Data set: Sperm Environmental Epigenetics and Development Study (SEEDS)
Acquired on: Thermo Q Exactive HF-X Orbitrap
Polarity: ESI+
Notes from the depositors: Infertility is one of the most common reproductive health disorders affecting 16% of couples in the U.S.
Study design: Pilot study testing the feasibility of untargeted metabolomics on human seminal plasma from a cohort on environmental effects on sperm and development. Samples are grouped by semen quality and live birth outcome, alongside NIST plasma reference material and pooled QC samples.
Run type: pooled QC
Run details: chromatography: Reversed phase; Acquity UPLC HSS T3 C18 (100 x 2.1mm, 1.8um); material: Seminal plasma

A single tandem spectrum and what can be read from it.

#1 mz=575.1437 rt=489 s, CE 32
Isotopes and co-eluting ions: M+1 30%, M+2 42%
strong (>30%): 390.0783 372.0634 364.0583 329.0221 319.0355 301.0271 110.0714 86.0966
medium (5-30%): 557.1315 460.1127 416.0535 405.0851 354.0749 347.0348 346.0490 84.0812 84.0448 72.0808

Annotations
1 (575.1437): Formula C26H19FN8O7 ([M+H]+), rings plus double bonds: 21. No structure assigned.
Peak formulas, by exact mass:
557.1315: C26H18FN8O6+ loss of H2O
110.0714: C5H8N3+
84.0812: C5H10N+
84.0448: C4H6NO+
72.0808: C4H10N+
